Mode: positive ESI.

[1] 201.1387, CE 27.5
- 70.066(34) <C4H8N+>
- 130.065(19) <C9H8N+ loss of C4H9N>
- 144.081(84) <C10H10N+ loss of C3H7N>
- 158.096(205) <C11H12N+ loss of C2H5N>
- 170.096(30) <C12H12N+ loss of CH5N>
- 186.115(255) <C12H14N2+•>
- 201.139(1000) <precursor>
Interpretation: The ion is C13H17N2+. (p = 0.99).

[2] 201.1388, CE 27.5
- 70.066(80) <C4H8N+>
- 93.070(45) <C7H9+>
- 95.086(89) <C7H11+>
- 105.070(76) <C8H9+ loss of C5H8N2>
- 107.086(42) <C8H11+ loss of C5H6N2>
- 117.071(40) <C9H9+ loss of C4H8N2>
- 118.968(527)
- 119.086(49) <C9H11+ loss of C4H6N2>
- 131.086(115) <C10H11+ loss of C3H6N2>
- 133.991(148)
- 136.954(97)
- 144.081(290) <C10H10N+ loss of C3H7N>
- 145.101(465) <C11H13+ loss of C2H4N2>
- 154.965(141)
- 158.097(608) <C11H12N+ loss of C2H5N>
- 159.117(299) <C12H15+ loss of CH2N2>
- 159.971(127)
- 170.097(86) <C12H12N+ loss of CH5N>
- 173.133(135)
- 177.981(382)
- 186.116(625) <C12H14N2+•>
- 201.139(1000) <precursor>
Interpretation: The ion is C13H17N2+. (p = 0.99).

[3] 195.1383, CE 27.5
- 67.055(538) <C5H7+>
- 69.071(167) <C5H9+>
- 79.055(375) <C6H7+>
- 81.034(108) <C5H5O+>
- 81.071(1000) <C6H9+>
- 83.050(106) <C5H7O+>
- 83.086(151) <C6H11+>
- 91.055(316) <C7H7+>
- 93.071(692) <C7H9+>
- 95.086(416) <C7H11+>
- 97.065(145) <C6H9O+ loss of C6H10O>
- 105.070(128) <C8H9+ loss of C4H10O2>
- 107.086(229) <C8H11+ loss of C4H8O2>
- 117.070(181) <C9H9+ loss of C3H10O2>
- 121.101(131) <C9H13+ loss of C3H6O2>
- 131.086(193) <C10H11+ loss of C2H8O2>
- 133.101(410) <C10H13+ loss of C2H6O2>
- 135.117(544) <C10H15+ loss of C2H4O2>
- 149.133(359) <C11H17+ loss of CH2O2>
- 159.117(279) <C12H15+ loss of 2 H2O>
- 177.128(202) <C12H17O+ loss of H2O>
- 195.138(510) <precursor>
Interpretation: The ion is C12H19O2+. (p = 1.00).

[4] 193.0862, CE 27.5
- 79.055(32) <C6H7+>
- 103.055(31) <C8H7+ loss of C3H6O3>
- 105.070(499) <C8H9+ loss of C3H4O3>
- 115.055(70) <C9H7+ loss of C2H6O3>
- 132.057(27)
- 133.065(655) <C9H9O+ loss of C2H4O2>
- 143.061(40)
- 146.974(28)
- 161.060(708) <C10H9O2+ loss of CH4O>
- 169.990(28)
- 178.062(34)
- 193.086(1000) <precursor>
Interpretation: The ion is C11H13O3+. Likely class: Phenols. (p = 1.00).

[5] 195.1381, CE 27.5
- 67.055(609) <C5H7+>
- 69.071(184) <C5H9+>
- 71.941(188)
- 71.953(228)
- 79.055(332) <C6H7+>
- 81.034(156) <C5H5O+>
- 81.071(1000) <C6H9+>
- 83.086(141) <C6H11+>
- 91.055(215) <C7H7+>
- 93.070(649) <C7H9+>
- 95.086(394) <C7H11+>
- 97.065(170) <C6H9O+ loss of C6H10O>
- 107.086(360) <C8H11+ loss of C4H8O2>
- 112.967(373)
- 121.102(199) <C9H13+ loss of C3H6O2>
- 131.086(138) <C10H11+ loss of C2H8O2>
- 133.101(195) <C10H13+ loss of C2H6O2>
- 135.117(338) <C10H15+ loss of C2H4O2>
- 149.133(348) <C11H17+ loss of CH2O2>
- 159.117(218) <C12H15+ loss of 2 H2O>
- 177.128(174) <C12H17O+ loss of H2O>
- 195.138(308) <precursor>
Interpretation: The ion is C12H19O2+. (p = 1.00).

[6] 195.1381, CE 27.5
- 55.055(190) <C4H7+>
- 67.055(612) <C5H7+>
- 69.071(165) <C5H9+>
- 71.941(230)
- 71.953(294)
- 79.055(437) <C6H7+>
- 81.034(226) <C5H5O+>
- 81.071(1000) <C6H9+>
- 91.055(305) <C7H7+>
- 93.070(735) <C7H9+>
- 95.086(380) <C7H11+>
- 97.065(237) <C6H9O+ loss of C6H10O>
- 107.086(282) <C8H11+ loss of C4H8O2>
- 112.967(592)
- 117.070(157) <C9H9+ loss of C3H10O2>
- 130.978(151)
- 133.101(270) <C10H13+ loss of C2H6O2>
- 135.117(415) <C10H15+ loss of C2H4O2>
- 149.133(331) <C11H17+ loss of CH2O2>
- 159.117(301) <C12H15+ loss of 2 H2O>
- 177.127(224) <C12H17O+ loss of H2O>
- 195.138(435) <precursor>
Interpretation: The ion is C12H19O2+. (p = 1.00).

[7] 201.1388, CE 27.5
- 70.066(86) <C4H8N+>
- 118.968(135)
- 133.991(30)
- 136.954(26)
- 144.081(240) <C10H10N+ loss of C3H7N>
- 145.101(77) <C11H13+ loss of C2H4N2>
- 154.965(23)
- 158.097(544) <C11H12N+ loss of C2H5N>
- 159.117(30) <C12H15+ loss of CH2N2>
- 159.970(30)
- 170.097(69) <C12H12N+ loss of CH5N>
- 171.092(28) <C11H11N2+ loss of C2H6>
- 177.981(104)
- 186.115(642) <C12H14N2+•>
- 201.139(1000) <precursor>
Interpretation: The ion is C13H17N2+. (p = 0.99).

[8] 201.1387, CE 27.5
- 70.066(80) <C4H8N+>
- 118.968(40)
- 144.081(243) <C10H10N+ loss of C3H7N>
- 158.096(627) <C11H12N+ loss of C2H5N>
- 170.097(81) <C12H12N+ loss of CH5N>
- 171.092(21)
- 173.061(46)
- 177.980(23)
- 186.115(529) <C12H14N2+•>
- 201.139(1000) <precursor>
Interpretation: The ion is C13H17N2+. (p = 0.99).

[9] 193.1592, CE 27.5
- 69.071(183) <C5H9+>
- 81.071(162) <C6H9+>
- 83.050(161) <C5H7O+>
- 95.086(289) <C7H11+ loss of C6H10O>
- 105.070(570) <C8H9+ loss of C5H12O>
- 107.086(306) <C8H11+ loss of C5H10O>
- 109.065(108) <C7H9O+ loss of C6H12>
- 109.102(602) <C8H13+ loss of C5H8O>
- 119.086(464) <C9H11+ loss of C4H10O>
- 121.102(255) <C9H13+ loss of C4H8O>
- 123.081(239) <C8H11O+ loss of C5H10>
- 123.117(139) <C9H15+ loss of C4H6O>
- 133.065(473)
- 133.101(417) <C10H13+ loss of C3H8O>
- 135.117(562) <C10H15+ loss of C3H6O>
- 137.096(266) <C9H13O+ loss of C4H8>
- 147.117(123) <C11H15+ loss of C2H6O>
- 149.133(156) <C11H17+ loss of C2H4O>
- 151.112(132) <C10H15O+ loss of C3H6>
- 161.060(469)
- 175.148(426) <C13H19+ loss of H2O>
- 193.159(1000) <precursor>
Interpretation: The ion is C13H21O+. (p = 1.00).

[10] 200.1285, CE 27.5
- 71.086(59) <C5H11+>
- 84.045(77) <C4H6NO+>
- 85.029(121) <C4H5O2+>
- 102.055(149) <C4H8NO2+ loss of C6H10O>
- 130.050(996) <C5H8NO3+ loss of C5H10>
- 172.052(35)
- 200.128(1000) <precursor>
Interpretation: The ion is C10H18NO3+. (p = 0.98).

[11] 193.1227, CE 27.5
- 67.055(246) <C5H7+>
- 79.055(332) <C6H7+>
- 81.034(782) <C5H5O+>
- 81.071(261) <C6H9+>
- 83.086(116) <C6H11+>
- 91.055(503) <C7H7+>
- 93.071(424) <C7H9+>
- 95.050(404) <C6H7O+ loss of C6H10O>
- 105.070(512) <C8H9+ loss of C4H8O2>
- 107.050(100) <C7H7O+ loss of C5H10O>
- 119.086(266) <C9H11+ loss of C3H6O2>
- 129.070(161) <C10H9+ loss of C2H8O2>
- 131.086(287) <C10H11+ loss of C2H6O2>
- 133.065(275) <C9H9O+ loss of C3H8O>
- 133.101(1000) <C10H13+ loss of C2H4O2>
- 147.081(100) <C10H11O+ loss of C2H6O>
- 147.117(432) <C11H15+ loss of CH2O2>
- 149.096(330) <C10H13O+ loss of C2H4O>
- 157.101(310) <C12H13+ loss of 2 H2O>
- 161.060(241)
- 175.112(488) <C12H15O+ loss of H2O>
- 193.123(598) <precursor>
Interpretation: The ion is C12H17O2+. (p = 0.98).

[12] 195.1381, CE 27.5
- 67.055(689) <C5H7+>
- 69.071(162) <C5H9+>
- 79.055(513) <C6H7+>
- 81.034(150) <C5H5O+>
- 81.071(1000) <C6H9+>
- 83.050(307) <C5H7O+>
- 91.055(277) <C7H7+>
- 93.070(777) <C7H9+>
- 95.050(131) <C6H7O+>
- 95.086(462) <C7H11+>
- 97.065(186) <C6H9O+ loss of C6H10O>
- 107.086(280) <C8H11+ loss of C4H8O2>
- 112.967(143)
- 117.070(184) <C9H9+ loss of C3H10O2>
- 121.101(118) <C9H13+ loss of C3H6O2>
- 131.085(217) <C10H11+ loss of C2H8O2>
- 133.101(251) <C10H13+ loss of C2H6O2>
- 135.117(424) <C10H15+ loss of C2H4O2>
- 149.133(264) <C11H17+ loss of CH2O2>
- 159.117(280) <C12H15+ loss of 2 H2O>
- 177.128(176) <C12H17O+ loss of H2O>
- 195.138(496) <precursor>
Interpretation: The ion is C12H19O2+. (p = 1.00).

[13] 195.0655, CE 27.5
- 65.040(35)
- 91.055(45) <C7H7+>
- 93.034(133) <C6H5O+>
- 111.044(142) <C6H7O2+ loss of C4H4O2>
- 119.050(41) <C8H7O+ loss of C2H4O3>
- 125.060(394) <C7H9O2+ loss of C3H2O2>
- 130.963(44)
- 153.055(1000) <C8H9O3+ loss of C2H2O>
- 153.979(38)
- 195.064(51) <precursor>
Interpretation: C10H11O4+; most likely C10H10O4 as [M+H]+. No structure assigned. (p = 0.96).
Candidates for C10H10O4 [M+H]+, with the chance of each: Vanillin acetate, COc1cc(C=O)ccc1OC(C)=O: 23% | not listed: 77%

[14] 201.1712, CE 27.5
- 72.082(157) <C4H10N+>
- 100.076(82) <C5H10NO+>
- 114.103(246) <C5H12N3+ loss of C4H9NO>
- 115.087(102) <C5H11N2O+ loss of C4H10N2>
- 141.139(316) <C8H17N2+ loss of CH4N2O>
- 142.123(1000) <C8H16NO+ loss of CH5N3>
- 159.149(46) <C8H19N2O+ loss of CH2N2>
- 184.144(439) <C9H18N3O+ loss of NH3>
- 201.171(761) <precursor>
Interpretation: C9H21N4O+; most likely C9H20N4O as [M+H]+. No structure assigned. Likely class: Carboxylic acids and derivatives. (p = 0.98).
Candidates for C9H20N4O [M+H]+, with the chance of each: N-[4-(diaminomethylideneamino)butyl]butanamide, CCCC(=O)NCCCCNC(=N)N: 30% | not listed: 70%

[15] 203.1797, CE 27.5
- 67.055(100) <C5H7+>
- 69.071(69) <C5H9+>
- 79.055(54) <C6H7+>
- 81.071(766) <C6H9+>
- 91.055(76) <C7H7+>
- 93.071(110) <C7H9+>
- 95.086(324) <C7H11+>
- 105.070(248) <C8H9+ loss of C7H14>
- 107.086(283) <C8H11+ loss of C7H12>
- 109.102(364) <C8H13+ loss of C7H10>
- 119.086(342) <C9H11+ loss of C6H12>
- 120.965(78)
- 121.101(133) <C9H13+ loss of C6H10>
- 123.117(78) <C9H15+ loss of C6H8>
- 133.101(223) <C10H13+ loss of C5H10>
- 135.117(33) <C10H15+ loss of C5H8>
- 147.117(480) <C11H15+ loss of C4H8>
- 156.962(29)
- 161.133(202) <C12H17+ loss of C3H6>
- 175.148(122) <C13H19+ loss of C2H4>
- 179.978(80)
- 203.180(1000) <precursor>
Interpretation: The ion is C15H23+. (p = 1.00).

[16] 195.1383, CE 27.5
- 67.055(541) <C5H7+>
- 69.071(211) <C5H9+>
- 71.941(158)
- 71.953(386)
- 79.055(325) <C6H7+>
- 81.034(182) <C5H5O+>
- 81.071(1000) <C6H9+>
- 83.050(168) <C5H7O+>
- 83.086(176) <C6H11+>
- 89.060(225)
- 91.055(174) <C7H7+>
- 93.070(603) <C7H9+>
- 95.086(427) <C7H11+>
- 107.086(303) <C8H11+ loss of C4H8O2>
- 112.967(421)
- 121.101(154) <C9H13+ loss of C3H6O2>
- 133.101(209) <C10H13+ loss of C2H6O2>
- 135.117(436) <C10H15+ loss of C2H4O2>
- 149.133(348) <C11H17+ loss of CH2O2>
- 159.117(327) <C12H15+ loss of 2 H2O>
- 177.127(236) <C12H17O+ loss of H2O>
- 195.138(280) <precursor>
Interpretation: The ion is C12H19O2+. (p = 1.00).

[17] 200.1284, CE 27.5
- 71.086(59) <C5H11+>
- 84.045(30) <C4H6NO+>
- 85.029(69) <C4H5O2+>
- 88.113(70) <C5H14N+>
- 98.976(14)
- 102.056(51) <C4H8NO2+ loss of C6H10O>
- 130.050(387) <C5H8NO3+ loss of C5H10>
- 141.050(40)
- 172.133(32) <C9H18NO2+ loss of CO>
- 200.128(1000) <precursor>
Interpretation: The ion is C10H18NO3+. (p = 0.98).

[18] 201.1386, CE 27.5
- 70.066(81) <C4H8N+>
- 95.086(21)
- 118.968(122)
- 130.065(18)
- 131.086(46) <C10H11+ loss of C3H6N2>
- 133.101(20)
- 133.991(20)
- 144.081(268) <C10H10N+ loss of C3H7N>
- 145.101(131) <C11H13+ loss of C2H4N2>
- 154.965(20)
- 158.097(537) <C11H12N+ loss of C2H5N>
- 159.117(73) <C12H15+ loss of CH2N2>
- 159.970(45)
- 170.097(81) <C12H12N+ loss of CH5N>
- 171.092(45) <C11H11N2+ loss of C2H6>
- 173.133(70)
- 177.981(106)
- 186.115(599) <C12H14N2+•>
- 201.139(1000) <precursor>
Interpretation: The ion is C13H17N2+. (p = 0.99).

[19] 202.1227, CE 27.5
- 103.055(47) <C8H7+ loss of C5H9NO>
- 131.049(1000) <C9H7O+ loss of C4H9N>
- 170.060(90)
- 202.124(348) <precursor>
Interpretation: The ion is C13H16NO+. (p = 1.00).
Candidates, with the chance of each: N-(3-hydroxybutyl)-3-phenylprop-2-enamide, CC(O)CCNC(=O)C=Cc1ccccc1 as [M+H-H2O]+: 10% | CC(C)(N)COC(=O)C=Cc1ccccc1 as [M+H-H2O]+ (in silico): 6% | N-(2-hydroxybutyl)-3-phenylprop-2-enamide, CCC(O)CNC(=O)C=Cc1ccccc1 as [M+H-H2O]+: 4% | N-but-3-enyl-3-phenylprop-2-enamide, C=CCCNC(=O)C=Cc1ccccc1 as [M+H]+: 4% | not listed: 76%

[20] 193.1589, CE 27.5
- 69.071(137) <C5H9+>
- 81.071(171) <C6H9+>
- 83.050(209) <C5H7O+>
- 93.070(199) <C7H9+>
- 95.086(329) <C7H11+ loss of C6H10O>
- 105.070(885) <C8H9+ loss of C5H12O>
- 107.086(248) <C8H11+ loss of C5H10O>
- 109.065(185) <C7H9O+ loss of C6H12>
- 109.102(635) <C8H13+ loss of C5H8O>
- 119.086(411) <C9H11+ loss of C4H10O>
- 121.102(178) <C9H13+ loss of C4H8O>
- 123.081(282) <C8H11O+ loss of C5H10>
- 133.065(840)
- 133.101(449) <C10H13+ loss of C3H8O>
- 135.117(588) <C10H15+ loss of C3H6O>
- 137.096(312) <C9H13O+ loss of C4H8>
- 147.117(165) <C11H15+ loss of C2H6O>
- 151.112(155) <C10H15O+ loss of C3H6>
- 161.060(647)
- 165.091(144)
- 175.148(373) <C13H19+ loss of H2O>
- 193.159(1000) <precursor>
Interpretation: The ion is C13H21O+. (p = 1.00).

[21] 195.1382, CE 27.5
- 55.055(160) <C4H7+>
- 67.055(639) <C5H7+>
- 69.071(155) <C5H9+>
- 71.941(206)
- 71.953(218)
- 79.055(477) <C6H7+>
- 81.071(1000) <C6H9+>
- 83.050(294) <C5H7O+>
- 91.055(252) <C7H7+>
- 93.070(716) <C7H9+>
- 95.086(480) <C7H11+>
- 97.065(186) <C6H9O+ loss of C6H10O>
- 107.086(298) <C8H11+ loss of C4H8O2>
- 112.967(471)
- 117.070(160) <C9H9+ loss of C3H10O2>
- 131.086(173) <C10H11+ loss of C2H8O2>
- 133.101(201) <C10H13+ loss of C2H6O2>
- 135.117(317) <C10H15+ loss of C2H4O2>
- 149.133(250) <C11H17+ loss of CH2O2>
- 159.117(322) <C12H15+ loss of 2 H2O>
- 177.127(172) <C12H17O+ loss of H2O>
- 195.138(339) <precursor>
Interpretation: The ion is C12H19O2+. (p = 1.00).

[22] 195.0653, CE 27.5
- 107.050(1000) <C7H7O+ loss of C3H4O3>
- 149.060(32)
- 153.055(45) <C8H9O3+ loss of C2H2O>
- 177.054(59) <C10H9O3+ loss of H2O>
Interpretation: C10H11O4+; most likely C10H10O4 as [M+H]+. No structure assigned. (p = 0.99).

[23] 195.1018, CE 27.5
- 79.055(56) <C6H7+>
- 91.055(40) <C7H7+>
- 95.050(44) <C6H7O+>
- 103.055(67) <C8H7+ loss of C3H8O3>
- 105.070(96) <C8H9+ loss of C3H6O3>
- 107.050(1000) <C7H7O+ loss of C4H8O2>
- 107.086(34)
- 115.054(50) <C9H7+ loss of C2H8O3>
- 117.070(42) <C9H9+ loss of C2H6O3>
- 125.060(34)
- 130.963(50)
- 135.081(337) <C9H11O+ loss of C2H4O2>
- 137.060(33)
- 145.076(32)
- 148.973(37)
- 153.055(58) <C8H9O3+ loss of C3H6>
- 153.979(53)
- 154.062(84)
- 163.075(477) <C10H11O2+ loss of CH4O>
- 167.070(473) <C9H11O3+ loss of C2H4>
- 180.078(108) <C10H12O3+•>
- 195.102(566) <precursor>
Interpretation: The ion is C11H15O3+. (p = 1.00).
Candidates for C11H14O3 [M+H]+, with the chance of each: 2,6-Dimethoxy-4-(1-propenyl)phenol, CC=Cc1cc(OC)c(O)c(OC)c1: 16% | not listed: 84%

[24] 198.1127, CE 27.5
- 67.055(272) <C5H7+>
- 79.055(136) <C6H7+>
- 81.071(95) <C6H9+>
- 82.066(61) <C5H8N+>
- 84.045(45) <C4H6NO+>
- 93.071(87) <C7H9+>
- 95.061(36)
- 95.086(62) <C7H11+>
- 107.050(56) <C7H7O+ loss of C3H9NO2>
- 107.086(142) <C8H11+ loss of C2H5NO3>
- 109.102(272) <C8H13+ loss of C2H3NO3>
- 117.070(42) <C9H9+ loss of CH7NO3>
- 124.112(434) <C8H14N+ loss of C2H2O3>
- 134.097(135) <C9H12N+ loss of CH2O2 + H2O>
- 135.081(206) <C9H11O+ loss of CH5NO2>
- 152.107(1000) <C9H14NO+ loss of CH2O2>
- 170.118(524) <C9H16NO2+ loss of CO>
- 198.112(115) <precursor>
Interpretation: The ion is C10H16NO3+. (p = 0.99).

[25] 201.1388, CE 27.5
- 70.066(63) <C4H8N+>
- 95.086(21)
- 100.957(26)
- 117.960(28)
- 118.968(388)
- 119.086(22)
- 131.085(27) <C10H11+ loss of C3H6N2>
- 133.991(167)
- 136.954(64)
- 144.081(247) <C10H10N+ loss of C3H7N>
- 145.101(120) <C11H13+ loss of C2H4N2>
- 154.965(114)
- 158.097(502) <C11H12N+ loss of C2H5N>
- 159.117(59) <C12H15+ loss of CH2N2>
- 159.971(146)
- 170.096(96) <C12H12N+ loss of CH5N>
- 171.092(21)
- 173.060(21)
- 177.981(393)
- 185.108(21)
- 186.115(582) <C12H14N2+•>
- 201.139(1000) <precursor>
Interpretation: The ion is C13H17N2+. (p = 0.99).

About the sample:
Species named by the depositors: Selaginella moellendorffii
MS platform: Q Exactive
Dataset: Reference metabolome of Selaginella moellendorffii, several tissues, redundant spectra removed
